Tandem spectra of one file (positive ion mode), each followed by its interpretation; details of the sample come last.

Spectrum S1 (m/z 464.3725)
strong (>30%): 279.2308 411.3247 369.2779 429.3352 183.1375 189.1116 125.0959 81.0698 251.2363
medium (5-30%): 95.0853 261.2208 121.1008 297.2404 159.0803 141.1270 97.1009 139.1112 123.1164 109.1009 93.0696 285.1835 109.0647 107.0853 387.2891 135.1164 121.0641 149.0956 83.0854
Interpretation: The ion is C28H50NO4+. Estimated probability 0.99. Retention time: 424 s.
Fragment ions: m/z 429.3352 C28H45O3+ (loss of H2O + NH3); m/z 411.3247 C28H43O2+ (loss of 2 H2O + NH3); m/z 387.2891 C25H39O3+ (loss of C3H11NO); m/z 369.2779 C25H37O2+ (loss of C3H13NO2); m/z 297.2404 C18H33O3+; m/z 279.2308 C18H31O2+; m/z 261.2208 C18H29O+; m/z 251.2363 C17H31O+; m/z 189.1116 C9H17O4+; m/z 183.1375 C11H19O2+; m/z 159.0803 C11H11O+; m/z 149.0956 C10H13O+; m/z 141.1270 C9H17O+; m/z 139.1112 C9H15O+; m/z 135.1164 C10H15+; m/z 125.0959 C8H13O+; m/z 123.1164 C9H15+; m/z 121.1008 C9H13+; m/z 121.0641 C8H9O+; m/z 109.1009 C8H13+; m/z 109.0647 C7H9O+; m/z 107.0853 C8H11+; m/z 97.1009 C7H13+; m/z 95.0853 C7H11+; m/z 93.0696 C7H9+; m/z 83.0854 C6H11+; m/z 81.0698 C6H9+

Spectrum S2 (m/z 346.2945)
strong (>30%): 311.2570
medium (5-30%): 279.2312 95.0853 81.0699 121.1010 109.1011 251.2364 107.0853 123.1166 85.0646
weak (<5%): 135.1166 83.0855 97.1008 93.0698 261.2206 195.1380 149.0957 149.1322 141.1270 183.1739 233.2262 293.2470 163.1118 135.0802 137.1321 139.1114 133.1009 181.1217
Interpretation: Likely formula C19H36O4 ([M+NH4]+, ion C19H40NO4+). Estimated probability 0.97. Retention time: 342 s.
Fragment ions: m/z 311.2570 C19H35O3+ (loss of H2O + NH3); m/z 279.2312 C18H31O2+ (loss of CH9NO2); m/z 251.2364 C17H31O+ (loss of C2H9NO3); m/z 135.1166 C10H15+; m/z 123.1166 C9H15+; m/z 121.1010 C9H13+; m/z 109.1011 C8H13+; m/z 107.0853 C8H11+; m/z 97.1008 C7H13+; m/z 95.0853 C7H11+; m/z 85.0646 C5H9O+; m/z 83.0855 C6H11+; m/z 81.0699 C6H9+

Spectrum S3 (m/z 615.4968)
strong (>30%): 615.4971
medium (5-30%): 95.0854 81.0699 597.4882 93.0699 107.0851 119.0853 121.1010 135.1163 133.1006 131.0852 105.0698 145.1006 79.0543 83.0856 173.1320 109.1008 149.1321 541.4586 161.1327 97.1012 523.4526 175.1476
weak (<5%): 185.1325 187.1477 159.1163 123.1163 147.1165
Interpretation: The ion is C39H67O5+. Likely class: Glycerolipids. Estimated probability 0.99. Retention time: 463 s.
Fragment ions: m/z 615.4971 C39H67O5+ precursor; m/z 597.4882 C39H65O4+ (loss of H2O); m/z 541.4586 C36H61O3+ (loss of C3H6O2); m/z 523.4526 C36H59O2+ (loss of C3H8O3); m/z 187.1477 C14H19+; m/z 185.1325 C14H17+; m/z 175.1476 C13H19+; m/z 173.1320 C13H17+; m/z 161.1327 C12H17+; m/z 159.1163 C12H15+; m/z 149.1321 C11H17+; m/z 147.1165 C11H15+; m/z 145.1006 C11H13+; m/z 135.1163 C10H15+; m/z 133.1006 C10H13+; m/z 131.0852 C10H11+; m/z 123.1163 C9H15+; m/z 121.1010 C9H13+; m/z 119.0853 C9H11+; m/z 109.1008 C8H13+; m/z 107.0851 C8H11+; m/z 105.0698 C8H9+; m/z 97.1012 C7H13+; m/z 95.0854 C7H11+; m/z 93.0699 C7H9+; m/z 83.0856 C6H11+; m/z 81.0699 C6H9+; m/z 79.0543 C6H7+

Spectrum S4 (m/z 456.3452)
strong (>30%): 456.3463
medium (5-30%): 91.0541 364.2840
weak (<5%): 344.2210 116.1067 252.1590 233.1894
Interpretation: Likely formula C29H46NO3 ([M]+, ion C29H46NO3+). Estimated probability 0.92. Retention time: 300 s.
Chance of each structure for C29H46NO3 [M]+: CC(C)(C)CC(C)(C)c1ccc(OCCOCCOCC[N+](C)(C)Cc2ccccc2)cc1 (in silico), p=0.21; none of these, p=0.79
Fragment ions: m/z 456.3463 C29H46NO3+ precursor; m/z 364.2840 C22H38NO3+ (loss of C7H8); m/z 344.2210 C21H30NO3+; m/z 252.1590 C14H22NO3+; m/z 116.1067 C6H14NO+; m/z 91.0541 C7H7+

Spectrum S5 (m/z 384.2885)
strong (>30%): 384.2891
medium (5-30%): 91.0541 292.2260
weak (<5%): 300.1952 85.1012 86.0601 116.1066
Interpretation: The ion is C25H38NO2+. Estimated probability 1.00. Retention time: 280 s.
Fragment ions: m/z 384.2891 C25H38NO2+ precursor; m/z 300.1952 C19H26NO2+ (loss of C6H12); m/z 292.2260 C18H30NO2+ (loss of C7H8); m/z 116.1066 C6H14NO+; m/z 91.0541 C7H7+; m/z 86.0601 C4H8NO+; m/z 85.1012 C6H13+

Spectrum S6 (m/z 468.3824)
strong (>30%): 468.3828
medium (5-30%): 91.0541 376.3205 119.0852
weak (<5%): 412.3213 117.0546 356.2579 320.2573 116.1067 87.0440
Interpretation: The ion is C31H50NO2+. Estimated probability 0.90. Retention time: 364 s.
Chance of each structure: CC(CCCNCc1ccccc1)C1CCC2C3CC(O)C4CC(O)CCC4(C)C3CCC12C as [M+H]+, p=0.09; CCCCCC(C)(C)CC(C)(C)c1ccc(OCCOCC[N+](C)(C)Cc2ccccc2)cc1 as [M]+, p=0.04; none of these, p=0.87
Fragment ions: m/z 468.3828 C31H50NO2+ precursor; m/z 412.3213 C27H42NO2+ (loss of C4H8); m/z 376.3205 C24H42NO2+ (loss of C7H8); m/z 356.2579 C23H34NO2+; m/z 320.2573 C20H34NO2+; m/z 119.0852 C9H11+; m/z 116.1067 C6H14NO+; m/z 91.0541 C7H7+; m/z 87.0440 C4H7O2+

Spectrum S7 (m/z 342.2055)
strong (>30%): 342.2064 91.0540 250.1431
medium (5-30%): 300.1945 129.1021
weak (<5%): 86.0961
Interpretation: The ion is C21H28NO3+. Estimated probability 0.95. Retention time: 168 s.
Fragment ions: m/z 342.2064 C21H28NO3+ precursor; m/z 300.1945 C19H26NO2+ (loss of C2H2O); m/z 250.1431 C14H20NO3+ (loss of C7H8); m/z 91.0540 C7H7+

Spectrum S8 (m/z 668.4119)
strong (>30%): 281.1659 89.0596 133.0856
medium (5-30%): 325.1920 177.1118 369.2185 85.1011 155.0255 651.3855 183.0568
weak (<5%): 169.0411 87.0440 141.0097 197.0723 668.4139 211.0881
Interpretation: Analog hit: Nonoxynol-9 | CCCCCCCCCc1ccc(OCCOCCOCCOCCOCCOCCOCCOCCOCCO)cc1 | [M+NH4]+ | delta +33.9610 | +Cl -H. So [M+NH4]+ of C33H59ClO10. The scaffold is a hypothesis. Retention time: 345 s.
Fragment ions: m/z 668.4139 C33H63ClNO10+ precursor; m/z 651.3855 C33H60ClO10+ (loss of NH3); m/z 325.1920 C19H30ClO2+; m/z 281.1659 C17H26ClO+; m/z 197.0723 C11H14ClO+; m/z 183.0568 C10H12ClO+; m/z 177.1118 C8H17O4+; m/z 169.0411 C9H10ClO+; m/z 155.0255 C8H8ClO+; m/z 133.0856 C6H13O3+; m/z 89.0596 C4H9O2+; m/z 87.0440 C4H7O2+; m/z 85.1011 C6H13+

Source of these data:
Sample origin: Homo sapiens
Instrument: Q Exactive
Study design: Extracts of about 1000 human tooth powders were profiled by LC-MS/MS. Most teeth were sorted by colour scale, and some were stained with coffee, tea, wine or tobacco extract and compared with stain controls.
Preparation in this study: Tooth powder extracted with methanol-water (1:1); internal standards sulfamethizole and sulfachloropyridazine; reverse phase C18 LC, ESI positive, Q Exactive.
Material: tooth powder
Clinical group: no disease reported
Extract: methanol-water (1:1)
Method: C18 reverse phase, ESI positive, Q Exactive
Dataset: phase2 1000 teeth
